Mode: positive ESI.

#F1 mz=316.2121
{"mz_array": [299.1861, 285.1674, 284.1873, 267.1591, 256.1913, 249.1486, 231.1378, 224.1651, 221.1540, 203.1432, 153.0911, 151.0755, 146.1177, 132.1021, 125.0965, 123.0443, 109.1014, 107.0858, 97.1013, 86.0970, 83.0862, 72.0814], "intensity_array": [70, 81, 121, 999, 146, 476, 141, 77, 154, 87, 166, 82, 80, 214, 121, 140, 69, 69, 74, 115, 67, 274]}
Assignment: Ion formula C16H30NO5+; adduct and structure open. RT 8.5 min.
Peak assignments: 72.0814 C4H10N+; 83.0862 C6H11+; 86.0970 C5H12N+; 97.1013 C7H13+; 107.0858 C8H11+; 109.1014 C8H13+; 123.0443 C7H7O2+; 125.0965 C8H13O+; 132.1021 C6H14NO2+; 146.1177 C7H16NO2+; 151.0755 C9H11O2+; 153.0911 C9H13O2+; 203.1432 C14H19O+; 221.1540 C14H21O2+; 224.1651 C13H22NO2+; 231.1378 C15H19O2+; 249.1486 C15H21O3+; 256.1913 C14H26NO3+; 267.1591 C15H23O4+; 284.1873 C15H26NO4+; 299.1861 C16H27O5+

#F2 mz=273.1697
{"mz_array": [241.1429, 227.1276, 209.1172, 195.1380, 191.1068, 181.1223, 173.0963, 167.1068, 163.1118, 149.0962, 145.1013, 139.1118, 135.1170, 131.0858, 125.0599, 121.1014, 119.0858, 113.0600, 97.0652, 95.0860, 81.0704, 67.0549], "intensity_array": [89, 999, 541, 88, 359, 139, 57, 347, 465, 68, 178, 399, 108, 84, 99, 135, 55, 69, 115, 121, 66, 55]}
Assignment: C14H25O5+; most likely C14H24O5 as [M+H]+. No structure assigned. RT 8.5 min.
Peak assignments: 67.0549 C5H7+; 81.0704 C6H9+; 95.0860 C7H11+; 97.0652 C6H9O+; 113.0600 C6H9O2+; 119.0858 C9H11+; 121.1014 C9H13+; 125.0599 C7H9O2+; 131.0858 C10H11+; 135.1170 C10H15+; 139.1118 C9H15O+; 145.1013 C11H13+; 149.0962 C10H13O+; 163.1118 C11H15O+; 167.1068 C10H15O2+; 173.0963 C12H13O+; 181.1223 C11H17O2+; 191.1068 C12H15O2+; 195.1380 C12H19O2+; 209.1172 C12H17O3+; 227.1276 C12H19O4+

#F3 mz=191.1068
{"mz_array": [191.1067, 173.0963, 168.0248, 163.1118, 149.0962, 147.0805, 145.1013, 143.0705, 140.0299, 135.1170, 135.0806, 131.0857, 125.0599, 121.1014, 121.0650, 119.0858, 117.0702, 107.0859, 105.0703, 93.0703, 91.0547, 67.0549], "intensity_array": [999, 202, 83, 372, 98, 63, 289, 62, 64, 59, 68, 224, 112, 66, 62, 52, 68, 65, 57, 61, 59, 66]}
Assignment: Ion formula C12H15O2+; adduct and structure open. RT 8.5 min.
Peak assignments: 67.0549 C5H7+; 91.0547 C7H7+; 93.0703 C7H9+; 105.0703 C8H9+; 107.0859 C8H11+; 117.0702 C9H9+; 119.0858 C9H11+; 121.0650 C8H9O+; 121.1014 C9H13+; 125.0599 C7H9O2+; 131.0857 C10H11+; 135.0806 C9H11O+; 135.1170 C10H15+; 145.1013 C11H13+; 147.0805 C10H11O+; 149.0962 C10H13O+; 163.1118 C11H15O+; 173.0963 C12H13O+; 191.1067 C12H15O2+ (precursor)

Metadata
Source given for the study: environmental samples
This injection: method: laboratory 7; material: algae extract 5% in marine DOM; extract: PPL solid-phase extraction
Project: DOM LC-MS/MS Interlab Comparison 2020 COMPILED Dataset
